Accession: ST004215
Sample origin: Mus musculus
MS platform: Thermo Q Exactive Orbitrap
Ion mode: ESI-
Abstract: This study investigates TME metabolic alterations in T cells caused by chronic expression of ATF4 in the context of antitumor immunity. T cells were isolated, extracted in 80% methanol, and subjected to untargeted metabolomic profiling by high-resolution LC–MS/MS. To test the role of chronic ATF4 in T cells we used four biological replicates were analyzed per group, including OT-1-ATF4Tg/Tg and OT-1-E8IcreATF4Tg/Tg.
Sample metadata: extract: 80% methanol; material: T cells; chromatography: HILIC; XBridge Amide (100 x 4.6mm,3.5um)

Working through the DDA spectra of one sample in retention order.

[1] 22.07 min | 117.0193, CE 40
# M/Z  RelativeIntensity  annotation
59.014  77  C2H3O2-
71.050  87
72.009  14
72.062  7
73.030  100  C3H5O2-
74.025  9
75.009  37  C2H3O3-
87.046  9
87.072  7
90.126  7
99.009  10  C4H3O3-
117.020  29  precursor
Annotation: Ion formula C4H5O4-; adduct and structure open.

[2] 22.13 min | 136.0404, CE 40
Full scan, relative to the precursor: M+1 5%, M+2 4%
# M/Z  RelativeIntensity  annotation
92.051  100  C6H6N-
93.035  6  C6H5O-
93.046  5
94.981  4
108.046  19  C6H6NO-
111.869  3
136.040  23  precursor
Annotation: Ion C7H6NO2-, likely [M-H]- of C7H7NO2; structure open.
Ranked candidates for C7H7NO2 [M-H]-: 2-Aminobenzoic acid, Nc1ccccc1C(=O)O 0.05; N-hydroxy-N-phenylformamide, O=CN(O)c1ccccc1 0.03; 4-aminobenzoic acid, Nc1ccc(C(=O)O)cc1 0.03; something else 0.89

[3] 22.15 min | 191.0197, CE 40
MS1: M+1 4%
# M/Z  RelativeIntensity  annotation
57.034  3  C3H5O-
59.014  24  C2H3O2- acetate or sugar cross-ring ion
59.064  3
81.894  4
85.030  36  C4H5O2-
87.009  45  C3H3O3-
111.009  100  C5H3O3-
129.019  6  C5H5O4-
130.087  5
131.071  7
158.868  5
182.978  4
Annotation: Putatively Citric acid (C6H8O7, [M-H]-): O=C(O)CC(O)(CC(=O)O)C(=O)O No standard was run, so an isomer is possible. Class: Organic acids and derivatives > Carboxylic acids and derivatives.

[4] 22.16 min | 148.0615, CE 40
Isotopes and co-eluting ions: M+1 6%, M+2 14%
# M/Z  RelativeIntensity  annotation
59.014  19  C2H3O2-
70.001  15
70.030  68  C3H4NO-
88.041  18  C3H6NO2-
89.025  32  C3H5O3-
120.067  100  C4H10NO3-
130.088  17
148.062  18  precursor
Annotation: Ion formula C5H10NO4-; adduct and structure open.

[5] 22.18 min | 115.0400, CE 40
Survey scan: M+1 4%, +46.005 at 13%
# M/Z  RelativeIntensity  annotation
59.014  53  C2H3O2-
59.913  16
71.050  82  C4H7O-
74.025  32
115.040  100  precursor
Annotation: Ion formula C5H7O3-; adduct and structure open.

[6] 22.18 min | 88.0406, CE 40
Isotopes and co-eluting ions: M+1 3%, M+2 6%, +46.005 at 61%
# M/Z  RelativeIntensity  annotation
59.014  8  C2H3O2-
71.014  33  C3H3O2-
82.873  5
82.884  5
88.041  100  precursor
Annotation: Ion C3H6NO2-, likely [M-H]- of C3H7NO2; structure open.
Ranked candidates for C3H7NO2 [M-H]-: beta-Alanine, NCCC(=O)O 0.11; something else 0.89

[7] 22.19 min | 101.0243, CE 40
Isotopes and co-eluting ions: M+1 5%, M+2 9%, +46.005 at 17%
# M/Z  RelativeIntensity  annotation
57.034  86  C3H5O-
58.030  80
73.030  60  C3H5O2-
101.024  100  precursor
Annotation: Ion formula C4H5O3-; adduct and structure open.

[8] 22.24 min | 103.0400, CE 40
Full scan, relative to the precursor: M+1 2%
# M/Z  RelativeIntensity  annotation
57.034  100  C3H5O-
59.014  78  C2H3O2-
73.030  42  C3H5O2-
85.030  32  C4H5O2-
101.024  22
103.040  87  precursor
Annotation: Ion formula C4H7O3-; adduct and structure open.

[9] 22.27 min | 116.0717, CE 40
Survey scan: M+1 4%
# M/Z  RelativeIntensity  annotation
59.014  2  C2H3O2-
73.052  2
74.025  2  C2H4NO2-
89.932  2
116.072  100  precursor
Annotation: Ion formula C5H10NO2-; adduct and structure open.

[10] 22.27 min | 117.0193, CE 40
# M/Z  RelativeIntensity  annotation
59.014  75  C2H3O2-
60.899  6
71.050  83
72.009  6
73.030  100  C3H5O2-
74.025  8
75.009  37  C2H3O3-
99.009  15  C4H3O3-
117.019  34  precursor
Annotation: Ion formula C4H5O4-; adduct and structure open.

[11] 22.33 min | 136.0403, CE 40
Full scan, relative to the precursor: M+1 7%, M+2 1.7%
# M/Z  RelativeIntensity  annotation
51.005  4
68.879  3
90.968  3
92.051  100  C6H6N-
93.034  7  C6H5O-
108.045  15  C6H6NO-
136.041  22  precursor
Annotation: Ion C7H6NO2-, likely [M-H]- of C7H7NO2; structure open.
Ranked candidates for C7H7NO2 [M-H]-: 2-Aminobenzoic acid, Nc1ccccc1C(=O)O 0.05; N-hydroxy-N-phenylformamide, O=CN(O)c1ccccc1 0.03; 4-aminobenzoic acid, Nc1ccc(C(=O)O)cc1 0.03; something else 0.89

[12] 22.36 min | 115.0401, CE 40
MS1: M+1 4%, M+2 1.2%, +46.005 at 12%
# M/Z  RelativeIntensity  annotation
59.014  66  C2H3O2-
71.050  62  C4H7O-
74.025  40
112.055  19
115.040  100  precursor
Annotation: Ion formula C5H7O3-; adduct and structure open.

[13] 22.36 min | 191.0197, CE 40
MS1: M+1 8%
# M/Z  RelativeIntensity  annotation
57.034  5  C3H5O-
59.014  28  C2H3O2- acetate or sugar cross-ring ion
63.886  4
85.030  36  C4H5O2-
87.009  40  C3H3O3-
111.009  100  C5H3O3-
127.057  5
130.088  6
131.071  5
Annotation: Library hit: Citric acid; C6H8O7; [M-H]-; O=C(O)CC(O)(CC(=O)O)C(=O)O. Class: Carboxylic acids and derivatives.

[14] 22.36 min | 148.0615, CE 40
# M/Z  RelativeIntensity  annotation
70.030  70  C3H4NO-
72.046  22  C3H6NO-
88.041  19  C3H6NO2-
96.126  13
120.067  100  C4H10NO3-
130.088  14
148.062  15  precursor
Annotation: Ion formula C5H10NO4-; adduct and structure open.

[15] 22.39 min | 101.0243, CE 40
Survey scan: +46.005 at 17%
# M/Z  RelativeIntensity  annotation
52.893  27
55.019  36  C3H3O-
57.034  34  C3H5O-
58.030  39
59.014  48  C2H3O2-
73.029  39  C3H5O2-
76.901  29
101.024  100  precursor
Annotation: Ion formula C4H5O3-; adduct and structure open.

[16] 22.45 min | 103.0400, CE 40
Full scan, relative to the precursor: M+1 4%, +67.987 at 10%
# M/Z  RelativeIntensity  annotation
57.034  94  C3H5O-
59.014  88  C2H3O2-
72.981  7
73.030  50  C3H5O2-
85.030  38  C4H5O2-
92.904  6
101.024  16
103.040  100  precursor
Annotation: Ion formula C4H7O3-; adduct and structure open.

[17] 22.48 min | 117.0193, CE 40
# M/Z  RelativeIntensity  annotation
59.014  66  C2H3O2-
71.050  91
73.030  100  C3H5O2-
74.025  10
75.009  42  C2H3O3-
94.922  8
95.123  9
117.019  19  precursor
Annotation: Ion formula C4H5O4-; adduct and structure open.

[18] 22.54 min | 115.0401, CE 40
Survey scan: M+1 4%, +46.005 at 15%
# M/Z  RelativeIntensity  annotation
59.014  56  C2H3O2-
71.050  100  C4H7O-
74.025  33
115.040  94  precursor
Annotation: Ion formula C5H7O3-; adduct and structure open.
